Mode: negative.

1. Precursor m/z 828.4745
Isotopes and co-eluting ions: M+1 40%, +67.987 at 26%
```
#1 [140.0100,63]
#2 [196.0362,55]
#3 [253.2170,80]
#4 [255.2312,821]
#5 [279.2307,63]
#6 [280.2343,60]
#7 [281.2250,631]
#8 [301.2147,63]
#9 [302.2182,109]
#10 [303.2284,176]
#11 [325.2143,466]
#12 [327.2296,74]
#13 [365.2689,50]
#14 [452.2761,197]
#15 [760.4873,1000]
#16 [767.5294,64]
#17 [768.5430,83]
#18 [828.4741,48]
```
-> [M-H+HCOONa]- of PE 38:7, C43H72NO8P. Another ion of the same compound would help confirm this. Eluted at 498 s. Collision energy 25.
Peak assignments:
- 828.4741 = precursor
- 760.4873 = C43H71NO8P-
- 327.2296 = C22H31O2-
- 325.2143 = C22H29O2-
- 303.2284 = C18H32NaO2-
- 301.2147 = C20H29O2-
- 281.2250 = C21H29-
- 279.2307 = C18H31O2-
- 255.2312 = C16H31O2-

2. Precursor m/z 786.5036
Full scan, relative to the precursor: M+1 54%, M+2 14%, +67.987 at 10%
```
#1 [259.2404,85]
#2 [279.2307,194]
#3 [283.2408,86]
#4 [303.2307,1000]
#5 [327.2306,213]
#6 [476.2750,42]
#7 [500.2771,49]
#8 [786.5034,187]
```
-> phosphatidylethanolamine; PE 20:4_20:4; C45H74NO8P; [M-H]-. Eluted at 497 s. Collision energy 25.
Peak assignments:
- 786.5034 = precursor
- 476.2750 = C23H43NO7P-
- 327.2306 = C22H31O2-
- 303.2307 = C20H31O2-
- 283.2408 = C21H31-
- 279.2307 = C18H31O2-
- 259.2404 = C19H31-

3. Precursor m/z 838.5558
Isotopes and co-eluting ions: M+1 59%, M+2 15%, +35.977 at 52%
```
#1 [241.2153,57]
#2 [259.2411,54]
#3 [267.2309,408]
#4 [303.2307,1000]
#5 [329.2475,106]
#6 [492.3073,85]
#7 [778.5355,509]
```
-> Head-group and chain ions give phosphatidylcholine: PC 17:1_20:4, C45H80NO8P, [M+HCOO]-. Eluted at 510 s. Collision energy 25.
Peak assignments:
- 778.5355 = C44H77NO8P-
- 492.3073 = C24H47NO7P-
- 303.2307 = C20H31O2-
- 267.2309 = C17H31O2-
- 259.2411 = C19H31-
- 241.2153 = C15H29O2-

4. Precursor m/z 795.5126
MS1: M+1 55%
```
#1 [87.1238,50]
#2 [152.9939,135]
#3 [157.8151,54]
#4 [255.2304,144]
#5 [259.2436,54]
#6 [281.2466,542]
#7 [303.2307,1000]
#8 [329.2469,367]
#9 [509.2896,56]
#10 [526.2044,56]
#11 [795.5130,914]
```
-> phosphatidylglycerol (or its isomer BMP); PG 18:1_20:4; C44H77O10P; [M-H]-. Eluted at 494 s. Collision energy 25.
Peak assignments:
- 795.5130 = precursor
- 329.2469 = C22H33O2-
- 303.2307 = C20H31O2-
- 281.2466 = C18H33O2-
- 255.2304 = C16H31O2-
- 152.9939 = C3H6O5P-

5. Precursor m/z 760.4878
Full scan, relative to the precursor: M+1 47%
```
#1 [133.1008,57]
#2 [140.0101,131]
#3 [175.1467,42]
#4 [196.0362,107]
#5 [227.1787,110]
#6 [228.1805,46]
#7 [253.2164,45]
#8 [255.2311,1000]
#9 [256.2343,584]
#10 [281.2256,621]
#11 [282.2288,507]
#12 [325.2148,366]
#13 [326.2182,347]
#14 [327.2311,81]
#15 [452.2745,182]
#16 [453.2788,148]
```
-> Ion C43H71NO8P-, likely [M-H]- of C43H72NO8P; structure open. Class: Glycerophospholipids. Eluted at 500 s. Collision energy 25.
Peak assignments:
- 452.2745 = C21H43NO7P-
- 327.2311 = C22H31O2-
- 325.2148 = C22H29O2-
- 281.2256 = C21H29-
- 255.2311 = C16H31O2-
- 227.1787 = C17H23-
- 196.0362 = C5H11NO5P-
- 140.0101 = C2H7NO4P-
- 133.1008 = C10H13-

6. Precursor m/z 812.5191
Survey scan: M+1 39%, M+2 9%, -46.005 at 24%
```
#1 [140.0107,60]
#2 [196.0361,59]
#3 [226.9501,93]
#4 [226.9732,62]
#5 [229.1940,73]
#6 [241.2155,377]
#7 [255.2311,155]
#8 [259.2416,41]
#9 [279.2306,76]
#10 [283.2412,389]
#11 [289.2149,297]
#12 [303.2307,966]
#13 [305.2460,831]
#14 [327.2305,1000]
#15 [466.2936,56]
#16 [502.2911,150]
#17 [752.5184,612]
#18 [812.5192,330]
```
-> Head-group and chain ions give phosphatidylethanolamine: PE 20:3_22:6, C47H76NO8P, [M-H]-. Chain lengths come from the fragments; sn-positions and double-bond positions are open. Eluted at 511 s. Collision energy 25.
Peak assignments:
- 812.5192 = precursor
- 466.2936 = C29H40NO4-
- 327.2305 = C22H31O2-
- 305.2460 = C20H33O2-
- 303.2307 = C20H31O2-
- 289.2149 = C19H29O2-
- 283.2412 = C21H31-
- 279.2306 = C18H31O2-
- 259.2416 = C19H31-
- 255.2311 = C16H31O2-
- 241.2155 = C15H29O2-
- 229.1940 = C17H25-
- 196.0361 = C5H11NO5P-
- 140.0107 = C2H7NO4P-

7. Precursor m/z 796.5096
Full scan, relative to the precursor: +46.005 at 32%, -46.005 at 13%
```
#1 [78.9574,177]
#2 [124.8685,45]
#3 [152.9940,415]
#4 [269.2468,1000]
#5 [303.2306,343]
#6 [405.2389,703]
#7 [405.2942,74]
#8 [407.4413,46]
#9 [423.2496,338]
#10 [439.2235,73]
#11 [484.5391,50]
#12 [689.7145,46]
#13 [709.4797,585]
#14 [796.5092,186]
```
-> Level 3: PS 17:0_20:4 | C43H76NO10P | [M-H]-. Eluted at 515 s. Collision energy 25.
Peak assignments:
- 796.5092 = precursor
- 439.2235 = C23H36O6P-
- 405.2389 = C20H38O6P-
- 303.2306 = C20H31O2-
- 269.2468 = C17H33O2-
- 152.9940 = C3H6O5P-

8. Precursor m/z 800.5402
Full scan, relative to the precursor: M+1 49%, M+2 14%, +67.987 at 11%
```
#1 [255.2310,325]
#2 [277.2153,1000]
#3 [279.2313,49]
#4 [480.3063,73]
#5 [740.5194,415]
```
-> [M+HCOO]- of PC 16:0_18:3, C42H78NO8P (rule-based lipid annotation). Eluted at 513 s. Collision energy 25.
Peak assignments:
- 740.5194 = C41H75NO8P-
- 480.3063 = C23H47NO7P-
- 279.2313 = C18H31O2-
- 277.2153 = C18H29O2-
- 255.2310 = C16H31O2-

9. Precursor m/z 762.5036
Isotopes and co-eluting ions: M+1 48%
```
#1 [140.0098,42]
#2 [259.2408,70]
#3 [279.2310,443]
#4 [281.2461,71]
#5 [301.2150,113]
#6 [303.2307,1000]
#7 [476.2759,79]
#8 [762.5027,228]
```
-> Head-group and chain ions give phosphatidylethanolamine: PE 18:2_20:4, C43H74NO8P, [M-H]-. Eluted at 515 s. Collision energy 25.
Peak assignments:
- 762.5027 = precursor
- 476.2759 = C23H43NO7P-
- 303.2307 = C20H31O2-
- 301.2150 = C20H29O2-
- 281.2461 = C18H33O2-
- 279.2310 = C18H31O2-
- 259.2408 = C19H31-
- 140.0098 = C2H7NO4P-

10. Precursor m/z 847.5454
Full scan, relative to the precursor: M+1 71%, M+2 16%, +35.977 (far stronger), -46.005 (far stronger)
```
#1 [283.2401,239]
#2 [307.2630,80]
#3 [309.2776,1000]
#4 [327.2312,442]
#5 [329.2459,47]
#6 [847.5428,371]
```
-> Ion formula C48H80O10P-; adduct and structure open. Class: Glycerophospholipids. Eluted at 495 s. Collision energy 25.
Peak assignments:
- 847.5428 = precursor
- 329.2459 = C22H33O2-
- 327.2312 = C22H31O2-
- 309.2776 = C20H37O2-
- 283.2401 = C21H31-

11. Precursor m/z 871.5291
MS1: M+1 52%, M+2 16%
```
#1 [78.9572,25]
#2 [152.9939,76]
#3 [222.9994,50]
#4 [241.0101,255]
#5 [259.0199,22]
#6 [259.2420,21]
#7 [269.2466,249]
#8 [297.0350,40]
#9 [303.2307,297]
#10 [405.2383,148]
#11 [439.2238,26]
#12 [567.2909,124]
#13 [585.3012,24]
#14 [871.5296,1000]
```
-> Level 3: PI 17:0_20:4 | C46H81O13P | [M-H]-. Eluted at 509 s. Collision energy 25.
Peak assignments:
- 871.5296 = precursor
- 585.3012 = C26H50O12P-
- 567.2909 = C26H48O11P-
- 439.2238 = C30H31O3-
- 405.2383 = C20H38O6P-
- 303.2307 = C20H31O2-
- 297.0350 = C9H14O9P-
- 269.2466 = C17H33O2-
- 259.2420 = C19H31-
- 259.0199 = C6H12O9P-
- 241.0101 = C6H10O8P-
- 222.9994 = C6H8O7P-
- 152.9939 = C3H6O5P-

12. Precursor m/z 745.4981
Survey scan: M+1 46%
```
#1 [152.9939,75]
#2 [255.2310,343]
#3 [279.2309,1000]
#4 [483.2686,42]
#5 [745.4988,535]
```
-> phosphatidylglycerol (or its isomer BMP); PG 16:0_18:2; C40H75O10P; [M-H]-. Eluted at 500 s. Collision energy 25.
Peak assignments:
- 745.4988 = precursor
- 483.2686 = C22H44O9P-
- 279.2309 = C18H31O2-
- 255.2310 = C16H31O2-
- 152.9939 = C3H6O5P-

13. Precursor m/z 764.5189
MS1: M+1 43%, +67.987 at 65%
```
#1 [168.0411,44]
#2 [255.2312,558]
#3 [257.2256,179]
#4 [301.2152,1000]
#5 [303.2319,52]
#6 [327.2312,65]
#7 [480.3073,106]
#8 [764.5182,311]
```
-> Ion formula C43H75NO8P-; adduct and structure open. Class: Glycerophospholipids. Eluted at 494 s. Collision energy 25.
Peak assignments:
- 764.5182 = precursor
- 480.3073 = C23H47NO7P-
- 327.2312 = C22H31O2-
- 301.2152 = C20H29O2-
- 257.2256 = C19H29-
- 255.2312 = C16H31O2-
- 168.0411 = C4H11NO4P-

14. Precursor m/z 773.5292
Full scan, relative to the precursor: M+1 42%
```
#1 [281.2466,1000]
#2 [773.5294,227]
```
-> Ion C42H78O10P-, likely [M-H]- of C42H79O10P; structure open. Class: Glycerophospholipids. Eluted at 514 s. Collision energy 25.
Peak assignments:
- 773.5294 = precursor
- 281.2466 = C18H33O2-

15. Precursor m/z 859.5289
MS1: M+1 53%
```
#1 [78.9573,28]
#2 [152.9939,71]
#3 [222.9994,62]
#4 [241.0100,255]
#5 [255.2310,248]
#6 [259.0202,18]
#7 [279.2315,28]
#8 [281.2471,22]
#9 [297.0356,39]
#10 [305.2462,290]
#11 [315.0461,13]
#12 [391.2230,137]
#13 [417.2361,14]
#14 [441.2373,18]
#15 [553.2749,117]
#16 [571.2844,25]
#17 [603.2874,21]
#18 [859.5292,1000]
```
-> phosphatidylinositol; PI 16:0_20:3; C45H81O13P; [M-H]-. Eluted at 498 s. Collision energy 25.
Peak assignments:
- 859.5292 = precursor
- 603.2874 = C29H48O11P-
- 571.2844 = C25H48O12P-
- 553.2749 = C25H46O11P-
- 441.2373 = C23H38O6P-
- 391.2230 = C19H36O6P-
- 315.0461 = C9H16O10P-
- 305.2462 = C20H33O2-
- 297.0356 = C9H14O9P-
- 281.2471 = C18H33O2-
- 279.2315 = C18H31O2-
- 259.0202 = C6H12O9P-
- 255.2310 = C16H31O2-
- 241.0100 = C6H10O8P-
- 222.9994 = C6H8O7P-
- 152.9939 = C3H6O5P-

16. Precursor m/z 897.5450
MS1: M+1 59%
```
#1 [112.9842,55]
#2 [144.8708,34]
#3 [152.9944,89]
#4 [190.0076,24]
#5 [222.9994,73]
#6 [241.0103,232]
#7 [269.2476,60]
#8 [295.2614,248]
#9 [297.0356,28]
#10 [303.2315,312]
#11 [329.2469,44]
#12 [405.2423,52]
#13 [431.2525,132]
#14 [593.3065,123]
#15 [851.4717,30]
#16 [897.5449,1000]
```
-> Level 3: PI 19:1_20:4 | C48H83O13P | [M-H]-. Eluted at 511 s. Collision energy 25.
Peak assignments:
- 897.5449 = precursor
- 593.3065 = C28H50O11P-
- 431.2525 = C22H40O6P-
- 329.2469 = C22H33O2-
- 303.2315 = C20H31O2-
- 297.0356 = C9H14O9P-
- 295.2614 = C19H35O2-
- 241.0103 = C6H10O8P-
- 222.9994 = C6H8O7P-
- 152.9944 = C3H6O5P-

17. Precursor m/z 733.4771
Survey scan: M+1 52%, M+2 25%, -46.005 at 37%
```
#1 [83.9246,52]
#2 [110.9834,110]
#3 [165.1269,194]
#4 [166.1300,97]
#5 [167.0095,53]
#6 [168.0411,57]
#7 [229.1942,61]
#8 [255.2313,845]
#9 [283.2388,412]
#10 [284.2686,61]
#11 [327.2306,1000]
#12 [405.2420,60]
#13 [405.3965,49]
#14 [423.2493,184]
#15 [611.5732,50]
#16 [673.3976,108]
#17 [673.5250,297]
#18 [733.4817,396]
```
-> Ion formula C42H70O8P-; adduct and structure open. Class: Glycerophospholipids. Eluted at 502 s. Collision energy 25.
Peak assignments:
- 733.4817 = precursor
- 423.2493 = C20H40O7P-
- 327.2306 = C22H31O2-
- 255.2313 = C16H31O2-
- 229.1942 = C17H25-
- 167.0095 = C4H8O5P-
- 165.1269 = C11H17O-
- 110.9834 = CH4O4P-

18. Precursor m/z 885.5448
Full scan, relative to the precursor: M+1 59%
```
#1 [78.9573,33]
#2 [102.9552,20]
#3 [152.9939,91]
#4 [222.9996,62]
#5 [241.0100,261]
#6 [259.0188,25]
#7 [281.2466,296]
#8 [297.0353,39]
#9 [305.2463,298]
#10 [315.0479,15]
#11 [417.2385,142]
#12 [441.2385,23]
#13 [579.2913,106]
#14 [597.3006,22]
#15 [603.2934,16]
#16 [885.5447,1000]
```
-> PI 18:1_20:3, C47H83O13P, [M-H]-; phosphatidylinositol by its class-specific fragments. Eluted at 507 s. Collision energy 25.
Peak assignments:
- 885.5447 = precursor
- 597.3006 = C27H50O12P-
- 579.2913 = C27H48O11P-
- 441.2385 = C23H38O6P-
- 417.2385 = C21H38O6P-
- 315.0479 = C16H11O7-
- 305.2463 = C20H33O2-
- 297.0353 = C9H14O9P-
- 281.2466 = C18H33O2-
- 241.0100 = C6H10O8P-
- 222.9996 = C6H8O7P-
- 152.9939 = C3H6O5P-

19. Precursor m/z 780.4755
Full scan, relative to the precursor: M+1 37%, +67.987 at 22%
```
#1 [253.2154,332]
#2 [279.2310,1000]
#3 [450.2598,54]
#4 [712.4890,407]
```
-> [M-H+HCOONa]- of PE 34:3, C39H72NO8P. Another ion of the same compound would help confirm this. Eluted at 508 s. Collision energy 25.
Peak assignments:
- 712.4890 = C39H71NO8P-
- 450.2598 = C21H41NO7P-
- 279.2310 = C18H31O2-
- 253.2154 = C16H29O2-

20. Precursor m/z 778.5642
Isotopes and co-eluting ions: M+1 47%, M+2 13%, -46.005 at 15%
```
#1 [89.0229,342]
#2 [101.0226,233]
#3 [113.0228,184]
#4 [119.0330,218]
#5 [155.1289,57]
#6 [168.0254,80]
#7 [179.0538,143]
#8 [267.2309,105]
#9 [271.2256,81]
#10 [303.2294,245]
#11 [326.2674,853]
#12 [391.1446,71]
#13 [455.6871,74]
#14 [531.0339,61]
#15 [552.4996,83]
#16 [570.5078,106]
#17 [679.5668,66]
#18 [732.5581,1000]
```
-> Ion formula C41H80NO12-; adduct and structure open. Eluted at 509 s. Collision energy 25.
Peak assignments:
- 732.5581 = C40H78NO10-
- 679.5668 = C38H79O9-
- 570.5078 = C34H68NO5-
- 326.2674 = C19H36NO3-
- 271.2256 = C16H31O3-
- 267.2309 = C17H31O2-
- 179.0538 = C6H11O6-
- 113.0228 = C5H5O3-
- 89.0229 = C3H5O3-

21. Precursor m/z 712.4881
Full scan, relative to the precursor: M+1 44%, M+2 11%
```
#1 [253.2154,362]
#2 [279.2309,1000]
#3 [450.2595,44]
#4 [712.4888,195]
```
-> phosphatidylethanolamine; PE 16:1_18:2; C39H72NO8P; [M-H]-. Double-bond positions are not determined. May be an in-source fragment of scan 19. Eluted at 509 s. Collision energy 25.
Peak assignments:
- 712.4888 = precursor
- 450.2595 = C21H41NO7P-
- 279.2309 = C18H31O2-
- 253.2154 = C16H29O2-

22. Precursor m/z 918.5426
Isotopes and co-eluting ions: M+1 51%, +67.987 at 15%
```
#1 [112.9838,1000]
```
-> Ion formula C48H82NNaO12P-; adduct and structure open. Another ion of the same compound would help confirm this. Eluted at 494 s. Collision energy 25.
Peak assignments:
- 112.9838 = C2H2NaO4-

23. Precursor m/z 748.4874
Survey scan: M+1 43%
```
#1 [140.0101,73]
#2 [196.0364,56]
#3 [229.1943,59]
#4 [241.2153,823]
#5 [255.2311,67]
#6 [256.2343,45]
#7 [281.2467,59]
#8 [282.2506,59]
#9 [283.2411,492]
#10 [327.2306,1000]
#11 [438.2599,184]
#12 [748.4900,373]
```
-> phosphatidylethanolamine; PE 15:0_22:6; C42H72NO8P; [M-H]-. Eluted at 505 s. Collision energy 25.
Peak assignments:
- 748.4900 = precursor
- 438.2599 = C20H41NO7P-
- 327.2306 = C22H31O2-
- 283.2411 = C21H31-
- 281.2467 = C18H33O2-
- 255.2311 = C16H31O2-
- 241.2153 = C15H29O2-
- 229.1943 = C17H25-
- 196.0364 = C5H11NO5P-
- 140.0101 = C2H7NO4P-

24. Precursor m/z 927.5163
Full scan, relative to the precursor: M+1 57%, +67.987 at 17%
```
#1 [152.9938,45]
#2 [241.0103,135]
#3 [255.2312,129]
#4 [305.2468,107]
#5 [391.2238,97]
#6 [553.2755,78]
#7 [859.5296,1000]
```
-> [M-H+HCOONa]- of PI 36:3, C45H81O13P. Another ion of the same compound would help confirm this. Eluted at 499 s. Collision energy 25.
Peak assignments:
- 859.5296 = C45H80O13P-
- 553.2755 = C25H46O11P-
- 391.2238 = C26H31O3-
- 305.2468 = C20H33O2-
- 255.2312 = C16H31O2-

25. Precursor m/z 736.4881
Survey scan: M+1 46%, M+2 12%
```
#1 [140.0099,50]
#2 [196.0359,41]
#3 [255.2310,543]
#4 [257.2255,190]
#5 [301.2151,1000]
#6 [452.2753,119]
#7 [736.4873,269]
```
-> [M-H]- of PE 16:0_20:5, C41H72NO8P (rule-based lipid annotation). Eluted at 513 s. Collision energy 25.
Peak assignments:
- 736.4873 = precursor
- 452.2753 = C21H43NO7P-
- 301.2151 = C20H29O2-
- 257.2255 = C19H29-
- 255.2310 = C16H31O2-
- 196.0359 = C5H11NO5P-
- 140.0099 = C2H7NO4P-

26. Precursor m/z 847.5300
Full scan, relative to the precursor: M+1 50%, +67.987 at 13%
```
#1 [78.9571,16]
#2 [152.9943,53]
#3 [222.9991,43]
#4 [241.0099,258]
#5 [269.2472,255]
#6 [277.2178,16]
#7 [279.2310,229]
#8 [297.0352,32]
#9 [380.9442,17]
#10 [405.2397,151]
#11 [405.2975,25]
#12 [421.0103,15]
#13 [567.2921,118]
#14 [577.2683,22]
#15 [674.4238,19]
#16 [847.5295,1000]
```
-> [M-H]- of PI 17:0_18:2, C44H81O13P (rule-based lipid annotation). Eluted at 516 s. Collision energy 25.
Peak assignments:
- 847.5295 = precursor
- 405.2975 = C25H41O4-
- 405.2397 = C27H33O3-
- 297.0352 = C9H14O9P-
- 279.2310 = C18H31O2-
- 269.2472 = C17H33O2-
- 241.0099 = C6H10O8P-
- 222.9991 = C6H8O7P-
- 152.9943 = C3H6O5P-

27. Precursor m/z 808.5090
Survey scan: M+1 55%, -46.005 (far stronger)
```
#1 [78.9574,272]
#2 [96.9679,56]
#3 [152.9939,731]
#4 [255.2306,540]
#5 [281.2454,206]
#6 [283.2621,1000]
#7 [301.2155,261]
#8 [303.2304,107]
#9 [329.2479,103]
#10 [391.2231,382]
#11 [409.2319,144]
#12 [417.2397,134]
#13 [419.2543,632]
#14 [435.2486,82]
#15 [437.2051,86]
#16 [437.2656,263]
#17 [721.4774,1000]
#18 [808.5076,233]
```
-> Lipid: PS 38:5 (C44H76NO10P, [M-H]-). Eluted at 512 s. Collision energy 25.
Peak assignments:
- 808.5076 = precursor
- 721.4774 = C41H70O8P-
- 437.2656 = C28H37O4-
- 435.2486 = C21H40O7P-
- 419.2543 = C21H40O6P-
- 417.2397 = C28H33O3-
- 409.2319 = C19H38O7P-
- 391.2231 = C19H36O6P-
- 303.2304 = C20H31O2-
- 301.2155 = C20H29O2-
- 283.2621 = C18H35O2-
- 255.2306 = C16H31O2-
- 152.9939 = C3H6O5P-
- 96.9679 = H2O4P-

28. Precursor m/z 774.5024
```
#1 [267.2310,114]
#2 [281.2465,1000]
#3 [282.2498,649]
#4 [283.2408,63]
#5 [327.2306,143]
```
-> Ion C44H73NO8P-, likely [M-H]- of C44H74NO8P; structure open. Class: Glycerophospholipids. Eluted at 512 s. Collision energy 25.
Peak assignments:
- 327.2306 = C22H31O2-
- 283.2408 = C21H31-
- 281.2465 = C18H33O2-
- 267.2310 = C17H31O2-

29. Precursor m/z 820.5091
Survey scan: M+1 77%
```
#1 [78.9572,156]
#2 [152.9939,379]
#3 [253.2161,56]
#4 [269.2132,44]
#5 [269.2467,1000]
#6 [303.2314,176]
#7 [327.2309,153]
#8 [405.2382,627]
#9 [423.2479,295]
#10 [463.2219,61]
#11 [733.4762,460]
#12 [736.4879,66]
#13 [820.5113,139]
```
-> Level 3: PS 17:0_22:6 | C45H76NO10P | [M-H]-. Eluted at 498 s. Collision energy 25.
Peak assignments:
- 820.5113 = precursor
- 736.4879 = C41H71NO8P-
- 733.4762 = C42H70O8P-
- 463.2219 = C25H36O6P-
- 423.2479 = C20H40O7P-
- 405.2382 = C20H38O6P-
- 327.2309 = C22H31O2-
- 303.2314 = C20H31O2-
- 269.2467 = C17H33O2-
- 253.2161 = C16H29O2-
- 152.9939 = C3H6O5P-

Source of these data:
Instrument: Thermo Q Exactive Plus Orbitrap
Study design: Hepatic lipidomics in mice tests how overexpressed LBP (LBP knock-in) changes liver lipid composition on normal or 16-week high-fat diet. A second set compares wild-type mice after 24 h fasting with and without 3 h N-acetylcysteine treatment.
Method: negative mode, reversed phase C18
Run type: pooled QC
Sample: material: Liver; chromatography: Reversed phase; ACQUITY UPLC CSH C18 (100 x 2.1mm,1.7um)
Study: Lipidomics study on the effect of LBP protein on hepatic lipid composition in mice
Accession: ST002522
